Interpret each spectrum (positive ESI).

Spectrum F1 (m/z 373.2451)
strong (>30%): 86.097 [C5H12N+] 130.050 [C5H8NO3+] 147.077 [C5H11N2O3+]
medium (5-30%): 84.045 [C4H6NO+] 199.181 [C11H23N2O+] 227.176 [C12H23N2O2+] 260.161 [C11H22N3O4+]
weak (<5%): 101.071 [C4H9N2O+]
-> C17H33N4O5+; most likely C17H32N4O5 as [M+H]+. No structure assigned. Retention 83 s.

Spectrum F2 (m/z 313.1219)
strong (>30%): 74.060 [C3H8NO+] 175.087 [C10H11N2O+] 249.124 [C13H17N2O3+]
medium (5-30%): 56.050 [C3H6N+] 70.066 [C4H8N+] 84.081 [C5H10N+] 91.054 [C7H7+] 120.081 [C8H10N+] 132.081 [C9H10N+] 180.088 181.092 [C10H15NS+•] 184.076 [C12H10NO+] 186.092 [C12H12NO+] 203.118 [C12H15N2O+] 221.093 [C11H13N2O3+] 231.113 [C13H15N2O2+] 267.116 [C13H19N2O2S+] 313.123 [C14H21N2O4S+ (precursor)]
weak (<5%): 86.097 [C5H12N+] 129.102 [C6H13N2O+] 156.081 [C11H10N+] 178.087 [C10H12NO2+]
-> C14H21N2O4S+; most likely C14H20N2O4S as [M+H]+. No structure assigned. Class: Carboxylic acids and derivatives. Retention 84 s.
Chance of each structure for C14H20N2O4S [M+H]+: CS(=O)CCC(N)C(=O)NC(Cc1ccccc1)C(=O)O (in silico) 22%; other 78%

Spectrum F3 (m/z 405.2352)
strong (>30%): 86.097 [C5H12N+] 159.113 [C7H15N2O2+] 187.108 [C8H15N2O3+] 219.134 [C9H19N2O4+]
medium (5-30%): 72.081 [C4H10N+] 201.123 [C9H17N2O3+] 300.192 [C14H26N3O4+]
weak (<5%): 87.055 [C3H7N2O+] 114.091 [C6H12NO+] 255.170 [C13H23N2O3+]
-> C17H33N4O7+; most likely C17H32N4O7 as [M+H]+. No structure assigned. Class: Polypeptides. Retention 85 s.
Chance of each structure for C17H32N4O7 [M+H]+: CC(C)CC(NC(=O)C(NC(=O)C(N)CO)C(C)C)C(=O)NC(CO)C(=O)O 44%; CCC(C)C(NC(=O)C(NC(=O)C(N)CO)C(C)C)C(=O)NC(CO)C(=O)O (in silico) 4%; other 52%

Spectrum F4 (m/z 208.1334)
strong (>30%): 190.123 [C12H16NO+] 208.133 [C12H18NO2+ (precursor)]
medium (5-30%): 131.049 [C9H7O+] 149.107 162.128 [C11H16N+]
weak (<5%): 60.081 [C3H10N+] 70.066 [C4H8N+] 84.960 86.097 [C5H12N+] 103.054 [C8H7+] 107.073 136.062 149.060 [C9H9O2+] 162.091 [C10H12NO+] 184.970 191.128
-> Composition C12H18NO2+; not identified further. Retention 85 s.

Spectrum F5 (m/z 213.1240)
strong (>30%): 135.092 [C8H11N2+] 177.102 [C10H13N2O+] 195.113 [C10H15N2O2+] 213.124 [C10H17N2O3+ (precursor)]
medium (5-30%): 123.092 [C7H11N2+] 125.071 [C6H9N2O+] 149.108 [C9H13N2+] 151.087 [C8H11N2O+]
weak (<5%): 61.029 [C2H5O2+] 70.066 [C4H8N+] 72.081 [C4H10N+] 114.102 147.092 [C9H11N2+] 159.092 [C10H11N2+] 165.103 [C9H13N2O+]
-> Composition C10H17N2O3+; not identified further. Retention 85 s.

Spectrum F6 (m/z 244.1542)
strong (>30%): 85.029 [C4H5O2+] 244.155 [C12H22NO4+ (precursor)]
medium (5-30%): 60.081 [C3H10N+] 70.066 83.049 [C5H7O+] 101.060 [C5H9O2+] 114.066 185.081 [C9H13O4+]
-> [M]+ of CAR 5:1, C12H22NO4; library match, given at the level the spectrum supports. The chain is known only by its carbons and double bonds. Retention 87 s.

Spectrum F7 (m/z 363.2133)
strong (>30%): 150.092 [C9H12NO+] 309.181 [C16H25N2O4+]
medium (5-30%): 72.081 [C4H10N+] 152.107 [C9H14NO+] 168.102 [C9H14NO2+] 186.113 [C9H16NO3+] 210.113 241.155 [C12H21N2O3+] 263.176 [C15H23N2O2+] 281.186 [C15H25N2O3+] 327.192 [C16H27N2O5+] 345.203 [C16H29N2O6+]
-> C16H31N2O7+; most likely C16H30N2O7 as [M+H]+. No structure assigned. Retention 88 s.

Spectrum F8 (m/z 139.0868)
strong (>30%): 109.076 [C6H9N2+] 121.076 [C7H9N2+] 139.087 [C7H11N2O+ (precursor)]
weak (<5%): 56.965 96.068
-> C7H11N2O+; most likely C7H10N2O as [M+H]+. No structure assigned. Retention 90 s.
Chance of each structure for C7H10N2O [M+H]+: 2-(3-methylpyrazin-2-yl)ethanol, Cc1nccnc1CCO 30%; 2-(6-methylpyrazin-2-yl)ethanol, Cc1cncc(CCO)n1 21%; 2-(5-methylpyrazin-2-yl)ethanol, Cc1cnc(CCO)cn1 5%; 3-(2-methyl-1H-imidazol-5-yl)prop-2-en-1-ol, Cc1ncc(C=CCO)[nH]1 3%; other 41%

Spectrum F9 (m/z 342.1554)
strong (>30%): 120.081 [C8H10N+] 180.102 [C10H14NO2+] 306.134 [C16H20NO5+] 324.145 [C16H22NO6+]
medium (5-30%): 69.034 85.029 [C4H5O2+] 97.029 [C5H5O2+] 127.039 [C6H7O3+] 132.081 [C9H10N+] 143.058 144.081 [C10H10N+] 192.102 [C11H14NO2+] 246.113 [C14H16NO3+] 258.113 [C15H16NO3+] 264.124 [C14H18NO4+]
weak (<5%): 91.054 [C7H7+] 121.065 [C8H9O+] 131.049 [C9H7O+] 164.107 342.155 [C16H24NO7+ (precursor)]
-> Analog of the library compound (O=CC(NC(Cc1ccccc1)C(=O)O)C(O)C(O)C(O)CO); mass difference +14.0157, +CH2. 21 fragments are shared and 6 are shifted. So [M+H]+ of C16H23NO7. The scaffold is a hypothesis. Retention 92 s.

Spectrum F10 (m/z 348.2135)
strong (>30%): 116.071 [C5H10NO2+] 134.081 [C5H12NO3+] 187.144 [C9H19N2O2+]
medium (5-30%): 56.050 [C3H6N+] 70.065 [C4H8N+] 74.060 [C3H8NO+] 86.097 [C5H12N+] 101.071 [C4H9N2O+] 111.044 [C6H7O2+] 143.118 [C7H15N2O+] 157.097 [C7H13N2O2+] 205.101 215.140 [C10H19N2O3+] 229.156 [C11H21N2O3+] 233.096 330.202 [C15H28N3O5+]
weak (<5%): 84.081 [C5H10N+] 144.066 [C6H10NO3+]
-> C15H30N3O6+; most likely C15H29N3O6 as [M+H]+. No structure assigned. Retention 93 s.

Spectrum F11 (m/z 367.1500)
strong (>30%): 144.081 [C10H10N+] 146.060 [C9H8NO+] 156.081 [C11H10N+] 188.071 [C11H10NO2+] 229.098 [C13H13N2O2+] 332.113 [C17H18NO6+] 349.140
medium (5-30%): 85.029 [C4H5O2+] 130.065 [C9H8N+] 131.034 132.081 [C9H10N+] 146.118 168.081 [C12H10N+] 170.060 [C11H8NO+] 183.092 [C12H11N2+] 202.087 [C12H12NO2+] 205.098 218.066 [C8H12NO6+] 230.081 [C13H12NO3+] 233.150 240.102 [C15H14NO2+] 254.082 258.113 [C15H16NO3+] 271.108 276.123 [C15H18NO4+] 296.092 303.134 [C16H19N2O4+] 331.129
weak (<5%): 186.092 [C12H12NO+] 314.102 [C17H16NO5+]
-> Formula C17H22N2O7, ion [M+H]+. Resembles 1-beta-D-Glucopyranosyl-L-tryptophan (NC(Cc1cn(C2OC(CO)C(O)C(O)C2O)c2ccccc12)C(=O)O) but not peak for peak; possibly an isomer. Belongs to Nucleosides, nucleotides, and analogues > Nucleoside and nucleotide analogues. Retention 93 s.

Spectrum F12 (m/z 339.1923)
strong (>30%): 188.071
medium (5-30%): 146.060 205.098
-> Unknown. Retention 93 s.

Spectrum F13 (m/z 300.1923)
strong (>30%): 116.071 [C5H10NO2+] 157.134 [C8H17N2O+]
medium (5-30%): 70.066 [C4H8N+] 86.097 [C5H12N+] 185.129 [C9H17N2O2+]
-> C14H26N3O4+; most likely C14H25N3O4 as [M+H]+. No structure assigned. Class: Carboxylic acids and derivatives. Retention 94 s.
Chance of each structure for C14H25N3O4 [M+H]+: Ala-Ile-Pro, CCC(C)C(NC(=O)C(C)N)C(=O)N1CCCC1C(=O)O 11%; Ala-Leu-Pro, CC(C)CC(NC(=O)C(C)N)C(=O)N1CCCC1C(=O)O 9%; other 80%

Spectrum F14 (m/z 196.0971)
strong (>30%): 196.097 [C10H14NO3+ (precursor)]
medium (5-30%): 113.964 122.060 [C7H8NO+] 164.071 [C9H10NO2+]
weak (<5%): 72.938 125.964 131.951 131.974 136.076 [C8H10NO+] 149.961 150.091 [C9H12NO+] 172.978 179.082
-> C10H14NO3+; most likely C10H13NO3 as [M+H]+. No structure assigned. Retention 94 s.

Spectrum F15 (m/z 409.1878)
strong (>30%): 188.071 [C11H10NO2+] 205.097 [C11H13N2O2+]
medium (5-30%): 146.060 [C9H8NO+]
-> Composition C22H25N4O4+; not identified further. Class: Indoles and derivatives. Retention 95 s.
Chance of each structure for C11H12N2O2 [2M+H]+: Tryptophan, NC(Cc1c[nH]c2ccccc12)C(=O)O 30%; other 70%

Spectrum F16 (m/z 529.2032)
strong (>30%): 188.071 [C11H10NO2+] 229.098 [C13H13N2O2+] 349.140 [C17H21N2O6+]
medium (5-30%): 69.034 [C4H5O+] 85.029 [C4H5O2+] 97.028 [C5H5O2+] 127.039 [C6H7O3+] 130.065 [C9H8N+] 144.081 [C10H10N+] 146.060 [C9H8NO+] 156.081 [C11H10N+] 168.081 [C12H10N+] 183.092 [C12H11N2+] 202.086 [C12H12NO2+] 258.113 [C15H16NO3+] 276.124 [C15H18NO4+] 296.093 331.130 [C17H19N2O5+] 332.113 [C17H18NO6+] 511.193 [C23H31N2O11+]
weak (<5%): 91.039 [C3H7O3+] 103.039 [C4H7O3+] 132.081 [C9H10N+] 240.103 [C15H14NO2+] 271.108 [C15H15N2O3+]
-> C23H33N2O12+; most likely C23H32N2O12 as [M+H]+. No structure assigned. Retention 95 s.

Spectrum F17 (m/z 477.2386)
strong (>30%): 70.066 [C4H8N+] 229.155 [C11H21N2O3+] 249.091
medium (5-30%): 69.034 [C4H5O+] 74.060 [C3H8NO+] 86.097 [C5H12N+] 124.039 [C6H6NO2+] 150.055 [C8H8NO2+] 151.063 [C8H9NO2+•] 157.097 [C7H13N2O2+] 168.066 [C8H10NO3+] 188.071 [C11H10NO2+] 214.054 [C9H12NO3S+]
-> Composition C20H37N4O7S+; not identified further. Class: Polypeptides. Retention 96 s.

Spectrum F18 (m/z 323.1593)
strong (>30%): 144.081 [C10H10N+]
medium (5-30%): 156.081 [C11H10N+] 174.076 [C7H12NO4+] 185.108 [C12H13N2+] 276.123 [C15H18NO4+] 288.123 [C16H18NO4+] 305.150 [C16H21N2O4+] 323.160 [C16H23N2O5+ (precursor)]
weak (<5%): 86.097 [C5H12N+] 258.113 [C15H16NO3+]
-> C16H23N2O5+; most likely C16H22N2O5 as [M+H]+. No structure assigned. Retention 96 s.
Chance of each structure for C16H22N2O5 [M+H]+: OCC1OC(O)C(NCCc2c[nH]c3ccccc23)C(O)C1O (in silico) 7%; NCCc1cn(C2OC(CO)C(O)C(O)C2O)c2ccccc12 6%; OCC1OC(NCCc2c[nH]c3ccccc23)C(O)C(O)C1O (in silico) 3%; other 84%

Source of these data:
MS platform: Q Exactive
Study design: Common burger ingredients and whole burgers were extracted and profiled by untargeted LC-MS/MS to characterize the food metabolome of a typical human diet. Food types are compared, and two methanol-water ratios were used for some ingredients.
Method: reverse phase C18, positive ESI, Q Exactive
Extract: methanol-water 1:1
Material: Burger
Title: Burger ingredients common human diet
Accession: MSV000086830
